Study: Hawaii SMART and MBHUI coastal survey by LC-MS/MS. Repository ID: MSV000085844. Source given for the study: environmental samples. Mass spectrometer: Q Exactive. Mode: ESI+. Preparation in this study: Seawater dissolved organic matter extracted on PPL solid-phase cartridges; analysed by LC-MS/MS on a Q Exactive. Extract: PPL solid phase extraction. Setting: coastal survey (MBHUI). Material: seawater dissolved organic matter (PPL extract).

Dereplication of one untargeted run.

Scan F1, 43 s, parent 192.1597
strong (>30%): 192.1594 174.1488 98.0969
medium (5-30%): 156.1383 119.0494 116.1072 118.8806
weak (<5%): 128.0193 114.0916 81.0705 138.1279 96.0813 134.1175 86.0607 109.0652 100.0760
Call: C9H21NO3, seen as [M+H]+. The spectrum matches Triisopropanolamine, CC(O)CN(CC(C)O)CC(C)O (MSI level 2).
Peak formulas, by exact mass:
  192.1594 = C9H22NO3+ precursor
  174.1488 = C9H20NO2+ (H2O lost)
  156.1383 = C9H18NO+ (2 H2O lost)
  138.1279 = C9H16N+ (3 H2O lost)
  116.1072 = C6H14NO+ (C3H8O2 lost)
  114.0916 = C6H12NO+ (C3H10O2 lost)
  98.0969 = C6H12N+ (C3H10O3 lost)
  96.0813 = C6H10N+ (C3H12O3 lost)
  81.0705 = C6H9+

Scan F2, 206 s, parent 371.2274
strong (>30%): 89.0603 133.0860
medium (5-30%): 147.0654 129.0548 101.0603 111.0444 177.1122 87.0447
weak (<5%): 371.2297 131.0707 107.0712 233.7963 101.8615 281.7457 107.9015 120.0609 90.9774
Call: Ion formula C16H35O9+; adduct and structure open. (p = 0.99).
Peak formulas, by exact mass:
  371.2297 = C16H35O9+ precursor
  177.1122 = C8H17O4+
  147.0654 = C6H11O4+
  133.0860 = C6H13O3+
  129.0548 = C6H9O3+
  111.0444 = C6H7O2+
  101.0603 = C5H9O2+
  89.0603 = C4H9O2+
  87.0447 = C4H7O2+

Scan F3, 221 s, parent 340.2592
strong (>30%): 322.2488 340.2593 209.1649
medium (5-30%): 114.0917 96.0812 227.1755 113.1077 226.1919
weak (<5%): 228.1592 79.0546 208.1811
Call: Ion formula C18H34N3O3+; adduct and structure open. (p = 0.99).
Peak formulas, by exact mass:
  340.2593 = C18H34N3O3+ precursor
  322.2488 = C18H32N3O2+ (H2O lost)
  227.1755 = C12H23N2O2+
  226.1919 = C12H24N3O+
  209.1649 = C12H21N2O+
  114.0917 = C6H12NO+
  113.1077 = C6H13N2+
  96.0812 = C6H10N+

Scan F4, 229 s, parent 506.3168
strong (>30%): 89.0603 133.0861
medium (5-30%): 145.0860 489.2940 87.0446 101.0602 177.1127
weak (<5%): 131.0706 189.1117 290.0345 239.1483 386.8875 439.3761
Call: Ion C21H48NO12+, likely [M+NH4]+ of C21H44O12; structure open. (p = 0.99).
Chance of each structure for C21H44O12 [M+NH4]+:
  OCCOCCOCCOCCOCCOCC(O)COCCOCCOCCOCCO (in silico): 0.06
  OCCOCCOCCOCCOCCOCCOCC(O)COCCOCCOCCO (in silico): 0.06
  none of these: 0.88
Peak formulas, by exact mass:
  189.1117 = C9H17O4+
  177.1127 = C8H17O4+
  145.0860 = C7H13O3+
  133.0861 = C6H13O3+
  131.0706 = C6H11O3+
  101.0602 = C5H9O2+
  89.0603 = C4H9O2+
  87.0446 = C4H7O2+

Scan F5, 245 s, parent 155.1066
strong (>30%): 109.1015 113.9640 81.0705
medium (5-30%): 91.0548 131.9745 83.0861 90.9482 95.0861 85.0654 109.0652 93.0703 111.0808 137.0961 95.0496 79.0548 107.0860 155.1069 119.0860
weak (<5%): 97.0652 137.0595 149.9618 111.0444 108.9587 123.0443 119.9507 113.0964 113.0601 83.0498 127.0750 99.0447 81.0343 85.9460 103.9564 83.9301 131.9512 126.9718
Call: Ion C9H15O2+, likely [M+H]+ of C9H14O2; structure open. (p = 0.90).
Chance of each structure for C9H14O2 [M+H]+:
  3-ethyl-2-ethylidenepentanedial, CC=C(C=O)C(CC)CC=O: 0.05
  5,5-dimethyl-3-methylideneoxepan-2-one, C=C1CC(C)(C)CCOC1=O: 0.03
  3-methylidene-4-propan-2-yloxan-2-one, C=C1C(=O)OCCC1C(C)C: 0.03
  none of these: 0.89
Peak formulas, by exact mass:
  155.1069 = C9H15O2+ precursor
  137.0961 = C9H13O+ (H2O lost)
  119.0860 = C9H11+ (2 H2O lost)
  111.0808 = C7H11O+ (C2H4O lost)
  109.1015 = C8H13+ (CH2O2 lost)
  109.0652 = C7H9O+ (C2H6O lost)
  107.0860 = C8H11+ (CH4O2 lost)
  97.0652 = C6H9O+ (C3H6O lost)
  95.0861 = C7H11+ (C2H4O2 lost)
  95.0496 = C6H7O+ (C3H8O lost)
  93.0703 = C7H9+ (C2H6O2 lost)
  91.0548 = C7H7+ (C2H8O2 lost)
  85.0654 = C5H9O+ (C4H6O lost)
  83.0861 = C6H11+ (C3H4O2 lost)
  81.0705 = C6H9+ (C3H6O2 lost)
  79.0548 = C6H7+ (C3H8O2 lost)

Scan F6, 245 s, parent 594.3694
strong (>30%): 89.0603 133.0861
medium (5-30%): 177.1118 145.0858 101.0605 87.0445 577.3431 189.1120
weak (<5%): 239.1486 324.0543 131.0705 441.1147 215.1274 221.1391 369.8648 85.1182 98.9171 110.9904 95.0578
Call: Ion C25H56NO14+, likely [M+NH4]+ of C25H52O14; structure open. (p = 0.97).
Chance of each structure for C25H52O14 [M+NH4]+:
  OCCOCCOCCOCCOCCOCCOCC(O)COCCOCCOCCOCCOCCO (in silico): 0.07
  OCCOCCOCCOCCOCCOCCOCCOCCOCCOCCOCCOCC(O)CO (in silico): 0.05
  COC(O)COCCOCCOCCOCCOCCOCCOCCOCCOCCOCCOCCO: 0.04
  OCCOCCOCCOCCOCCOCCOCCOCC(O)COCCOCCOCCOCCO (in silico): 0.03
  none of these: 0.81
Peak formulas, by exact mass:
  577.3431 = C25H53O14+ (NH3 lost)
  239.1486 = C10H23O6+
  189.1120 = C9H17O4+
  177.1118 = C8H17O4+
  145.0858 = C7H13O3+
  133.0861 = C6H13O3+
  101.0605 = C5H9O2+
  89.0603 = C4H9O2+
  87.0445 = C4H7O2+

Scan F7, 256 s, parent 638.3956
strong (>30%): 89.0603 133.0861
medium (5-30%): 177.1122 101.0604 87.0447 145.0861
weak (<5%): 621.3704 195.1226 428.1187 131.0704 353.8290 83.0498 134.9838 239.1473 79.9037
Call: Ion C27H60NO15+, likely [M+NH4]+ of C27H56O15; structure open. Likely class: Glycerolipids. (p = 0.95).
Chance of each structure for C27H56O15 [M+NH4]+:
  OCCOCCOCCOCCOCCOCCOCCOCCOCCOCCOCCOCOCCOCCO: 0.11
  OCCOCCOCCOCCOCCOCCOCC(O)COCCOCCOCCOCCOCCOCCO (in silico): 0.10
  none of these: 0.79
Peak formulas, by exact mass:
  621.3704 = C27H57O15+ (NH3 lost)
  195.1226 = C8H19O5+
  177.1122 = C8H17O4+
  145.0861 = C7H13O3+
  133.0861 = C6H13O3+
  101.0604 = C5H9O2+
  89.0603 = C4H9O2+
  87.0447 = C4H7O2+

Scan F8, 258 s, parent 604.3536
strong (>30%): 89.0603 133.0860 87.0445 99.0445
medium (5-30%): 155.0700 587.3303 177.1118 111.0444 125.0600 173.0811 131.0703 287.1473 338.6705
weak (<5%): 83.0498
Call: Ion C26H54NO14+, likely [M+NH4]+ of C26H50O14; structure open. (p = 0.95).
Peak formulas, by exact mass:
  587.3303 = C26H51O14+ (NH3 lost)
  177.1118 = C8H17O4+
  173.0811 = C8H13O4+
  155.0700 = C8H11O3+
  133.0860 = C6H13O3+
  131.0703 = C6H11O3+
  125.0600 = C7H9O2+
  111.0444 = C6H7O2+
  99.0445 = C5H7O2+
  89.0603 = C4H9O2+
  87.0445 = C4H7O2+
  83.0498 = C5H7O+

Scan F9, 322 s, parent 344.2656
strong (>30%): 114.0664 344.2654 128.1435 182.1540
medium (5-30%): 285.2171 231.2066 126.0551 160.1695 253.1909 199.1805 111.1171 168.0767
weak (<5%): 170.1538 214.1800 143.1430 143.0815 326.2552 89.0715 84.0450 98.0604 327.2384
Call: Formula only (level 4): C16H33N5O3, [M+H]+.
Peak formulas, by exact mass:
  344.2654 = C16H34N5O3+ precursor
  285.2171 = C15H29N2O3+ (CH5N3 lost)
  253.1909 = C14H25N2O2+ (C2H9N3O lost)
  231.2066 = C12H27N2O2+
  214.1800 = C12H24NO2+
  199.1805 = C11H23N2O+
  182.1540 = C11H20NO+
  170.1538 = C10H20NO+
  168.0767 = C7H10N3O2+
  160.1695 = C9H22NO+
  128.1435 = C8H18N+
  126.0551 = C6H8NO2+
  114.0664 = C4H8N3O+
  111.1171 = C8H15+

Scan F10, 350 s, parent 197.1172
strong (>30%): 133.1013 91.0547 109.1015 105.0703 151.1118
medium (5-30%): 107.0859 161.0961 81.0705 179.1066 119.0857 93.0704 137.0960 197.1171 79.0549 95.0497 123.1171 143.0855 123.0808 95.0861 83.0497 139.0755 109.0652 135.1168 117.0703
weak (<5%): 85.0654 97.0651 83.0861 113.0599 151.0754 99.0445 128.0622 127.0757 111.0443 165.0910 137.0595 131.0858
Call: Ion formula C11H17O3+; adduct and structure open. (p = 1.00).
Chance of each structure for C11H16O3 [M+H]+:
  Loliolide, CC1(C)CC(O)CC2(C)OC(=O)C=C12: 0.27
  1-oxacyclododec-9-ene-2,12-dione, O=C1CC=CCCCCCCC(=O)O1: 0.04
  none of these: 0.69
Peak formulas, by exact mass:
  197.1171 = C11H17O3+ precursor
  179.1066 = C11H15O2+ (H2O lost)
  161.0961 = C11H13O+ (2 H2O lost)
  151.1118 = C10H15O+ (CH2O2 lost)
  143.0855 = C11H11+ (3 H2O lost)
  139.0755 = C8H11O2+ (C3H6O lost)
  137.0960 = C9H13O+ (C2H4O2 lost)
  135.1168 = C10H15+ (CH2O3 lost)
  133.1013 = C10H13+ (CH2O2 + H2O lost)
  123.1171 = C9H15+ (C2H2O3 lost)
  123.0808 = C8H11O+ (C3H6O2 lost)
  119.0857 = C9H11+ (C2H6O3 lost)
  117.0703 = C9H9+ (C2H8O3 lost)
  109.1015 = C8H13+ (C3H4O3 lost)
  109.0652 = C7H9O+ (C4H8O2 lost)
  107.0859 = C8H11+ (C3H6O3 lost)
  105.0703 = C8H9+ (C3H8O3 lost)
  97.0651 = C6H9O+
  95.0861 = C7H11+
  95.0497 = C6H7O+
  93.0704 = C7H9+
  91.0547 = C7H7+
  85.0654 = C5H9O+
  83.0497 = C5H7O+
  81.0705 = C6H9+
  79.0549 = C6H7+

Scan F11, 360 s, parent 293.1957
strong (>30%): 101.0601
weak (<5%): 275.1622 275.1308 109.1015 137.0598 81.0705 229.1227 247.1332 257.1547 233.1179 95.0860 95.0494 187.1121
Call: Ion C14H29O6+, likely [M+H]+ of C14H28O6; structure open. (p = 0.97).
Chance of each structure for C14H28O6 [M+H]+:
  CCC(=O)OCCOCCOCCOCCOC(C)C (in silico): 0.05
  CC(=O)OCC(C)OCC(C)OCC(C)OCC(C)O (in silico): 0.04
  CC(=O)OC(C)COC(C)COC(C)COC(C)CO (in silico): 0.03
  none of these: 0.88
Peak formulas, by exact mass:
  101.0601 = C5H9O2+

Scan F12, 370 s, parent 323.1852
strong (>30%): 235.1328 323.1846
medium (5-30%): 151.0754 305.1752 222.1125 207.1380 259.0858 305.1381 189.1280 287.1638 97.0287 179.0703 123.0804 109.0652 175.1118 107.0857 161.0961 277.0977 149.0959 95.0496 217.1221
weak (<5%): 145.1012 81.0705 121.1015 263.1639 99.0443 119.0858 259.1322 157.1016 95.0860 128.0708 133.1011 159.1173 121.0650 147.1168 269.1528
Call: Ion formula C18H27O5+; adduct and structure open. (p = 1.00).
Peak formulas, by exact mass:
  323.1846 = C18H27O5+ precursor
  305.1752 = C18H25O4+ (H2O lost)
  287.1638 = C18H23O3+ (2 H2O lost)
  263.1639 = C16H23O3+ (C2H4O2 lost)
  235.1328 = C14H19O3+ (C4H8O2 lost)
  217.1221 = C14H17O2+
  207.1380 = C13H19O2+
  189.1280 = C13H17O+
  179.0703 = C10H11O3+
  175.1118 = C12H15O+
  161.0961 = C11H13O+
  157.1016 = C12H13+
  151.0754 = C9H11O2+
  149.0959 = C10H13O+
  145.1012 = C11H13+
  123.0804 = C8H11O+
  121.1015 = C9H13+
  119.0858 = C9H11+
  109.0652 = C7H9O+
  107.0857 = C8H11+
  99.0443 = C5H7O2+
  97.0287 = C5H5O2+
  95.0860 = C7H11+
  95.0496 = C6H7O+
  81.0705 = C6H9+

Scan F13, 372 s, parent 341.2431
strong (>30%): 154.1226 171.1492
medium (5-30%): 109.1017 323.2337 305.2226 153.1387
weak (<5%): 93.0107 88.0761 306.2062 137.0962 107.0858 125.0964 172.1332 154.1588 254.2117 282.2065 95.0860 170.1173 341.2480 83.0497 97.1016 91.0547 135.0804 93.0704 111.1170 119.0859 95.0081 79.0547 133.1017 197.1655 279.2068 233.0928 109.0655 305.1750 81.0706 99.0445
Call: Ion C18H33N2O4+, likely [M+H]+ of C18H32N2O4; structure open. (p = 0.85).
Peak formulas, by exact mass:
  341.2480 = C18H33N2O4+ precursor
  323.2337 = C18H31N2O3+ (H2O lost)
  306.2062 = C18H28NO3+ (H2O + NH3 lost)
  305.2226 = C18H29N2O2+ (2 H2O lost)
  171.1492 = C9H19N2O+
  154.1226 = C9H16NO+
  153.1387 = C9H17N2+
  109.1017 = C8H13+
  88.0761 = C4H10NO+

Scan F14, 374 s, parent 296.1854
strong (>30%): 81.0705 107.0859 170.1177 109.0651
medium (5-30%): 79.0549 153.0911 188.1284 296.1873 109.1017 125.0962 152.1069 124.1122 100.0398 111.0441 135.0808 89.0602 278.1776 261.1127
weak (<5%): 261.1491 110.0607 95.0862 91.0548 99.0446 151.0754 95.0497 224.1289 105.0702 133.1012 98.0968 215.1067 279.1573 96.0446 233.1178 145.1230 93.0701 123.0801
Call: Ion formula C16H26NO4+; adduct and structure open. (p = 1.00).
Peak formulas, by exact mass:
  296.1873 = C16H26NO4+ precursor
  261.1491 = C16H21O3+ (H2O + NH3 lost)
  188.1284 = C9H18NO3+
  170.1177 = C9H16NO2+
  153.0911 = C9H13O2+
  152.1069 = C9H14NO+
  151.0754 = C9H11O2+
  135.0808 = C9H11O+
  125.0962 = C8H13O+
  124.1122 = C8H14N+
  111.0441 = C6H7O2+
  110.0607 = C6H8NO+
  109.1017 = C8H13+
  109.0651 = C7H9O+
  107.0859 = C8H11+
  100.0398 = C4H6NO2+
  99.0446 = C5H7O2+
  95.0862 = C7H11+
  91.0548 = C7H7+
  81.0705 = C6H9+
  79.0549 = C6H7+

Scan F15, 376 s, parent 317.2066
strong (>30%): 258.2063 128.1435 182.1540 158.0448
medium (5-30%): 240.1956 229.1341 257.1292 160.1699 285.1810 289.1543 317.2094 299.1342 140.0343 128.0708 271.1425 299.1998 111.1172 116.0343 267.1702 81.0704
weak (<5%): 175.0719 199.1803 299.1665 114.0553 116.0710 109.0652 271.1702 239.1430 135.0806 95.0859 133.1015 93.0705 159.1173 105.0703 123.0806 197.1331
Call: Ion C15H29N2O5+, likely [M+H]+ of C15H28N2O5; structure open. Likely class: Carboxylic acids and derivatives. (p = 0.72).
Peak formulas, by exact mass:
  317.2094 = C15H29N2O5+ precursor
  285.1810 = C14H25N2O4+ (CH4O lost)
  267.1702 = C14H23N2O3+ (CH6O2 lost)
  258.2063 = C14H28NO3+ (CHNO2 lost)
  240.1956 = C14H26NO2+ (CH3NO3 lost)
  229.1341 = C14H17N2O+ (CH12O4 lost)
  199.1803 = C11H23N2O+
  182.1540 = C11H20NO+
  175.0719 = C6H11N2O4+
  160.1699 = C9H22NO+
  158.0448 = C6H8NO4+
  140.0343 = C6H6NO3+
  128.1435 = C8H18N+
  128.0708 = C6H10NO2+
  116.0710 = C5H10NO2+
  116.0343 = C4H6NO3+
  114.0553 = C5H8NO2+
  111.1172 = C8H15+
  109.0652 = C7H9O+
  81.0704 = C6H9+

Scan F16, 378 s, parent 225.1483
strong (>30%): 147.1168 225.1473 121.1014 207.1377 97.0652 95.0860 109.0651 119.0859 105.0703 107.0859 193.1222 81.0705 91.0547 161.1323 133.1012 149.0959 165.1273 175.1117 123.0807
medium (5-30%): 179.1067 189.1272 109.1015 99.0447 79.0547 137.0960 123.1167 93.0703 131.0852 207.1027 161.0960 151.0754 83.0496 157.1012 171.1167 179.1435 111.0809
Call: Unassigned.

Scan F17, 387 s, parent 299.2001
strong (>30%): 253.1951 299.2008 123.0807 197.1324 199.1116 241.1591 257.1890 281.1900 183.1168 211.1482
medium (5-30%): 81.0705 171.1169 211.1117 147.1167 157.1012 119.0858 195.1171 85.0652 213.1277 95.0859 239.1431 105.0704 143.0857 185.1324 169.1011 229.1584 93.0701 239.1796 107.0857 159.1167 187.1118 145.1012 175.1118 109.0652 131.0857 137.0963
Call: Ion formula C20H27O2+; adduct and structure open. (p = 1.00).
Peak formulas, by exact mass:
  299.2008 = C20H27O2+ precursor
  281.1900 = C20H25O+ (H2O lost)
  253.1951 = C19H25+ (CH2O2 lost)
  241.1591 = C17H21O+ (C3H6O lost)
  239.1796 = C18H23+ (C2H4O2 lost)
  239.1431 = C17H19O+ (C3H8O lost)
  229.1584 = C16H21O+ (C4H6O lost)
  213.1277 = C15H17O+ (C5H10O lost)
  211.1482 = C16H19+ (C4H8O2 lost)
  211.1117 = C15H15O+ (C5H12O lost)
  199.1116 = C14H15O+
  197.1324 = C15H17+
  195.1171 = C15H15+
  187.1118 = C13H15O+
  185.1324 = C14H17+
  183.1168 = C14H15+
  175.1118 = C12H15O+
  171.1169 = C13H15+
  169.1011 = C13H13+
  159.1167 = C12H15+
  157.1012 = C12H13+
  147.1167 = C11H15+
  145.1012 = C11H13+
  143.0857 = C11H11+
  137.0963 = C9H13O+
  131.0857 = C10H11+
  123.0807 = C8H11O+
  119.0858 = C9H11+
  109.0652 = C7H9O+
  107.0857 = C8H11+
  105.0704 = C8H9+
  95.0859 = C7H11+
  93.0701 = C7H9+
  85.0652 = C5H9O+
  81.0705 = C6H9+

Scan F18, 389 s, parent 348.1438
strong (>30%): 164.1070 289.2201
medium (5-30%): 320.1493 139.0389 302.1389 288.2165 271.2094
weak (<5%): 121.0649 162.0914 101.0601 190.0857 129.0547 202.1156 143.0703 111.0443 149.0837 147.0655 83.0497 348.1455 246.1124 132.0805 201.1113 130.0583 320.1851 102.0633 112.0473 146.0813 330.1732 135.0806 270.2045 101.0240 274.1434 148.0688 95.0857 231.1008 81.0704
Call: Ion formula C18H22NO6+; adduct and structure open. (p = 0.94).
Peak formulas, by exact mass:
  348.1455 = C18H22NO6+ precursor
  320.1493 = C17H22NO5+ (CO lost)
  302.1389 = C17H20NO4+ (CH2O2 lost)
  164.1070 = C10H14NO+
  139.0389 = C7H7O3+
  121.0649 = C8H9O+
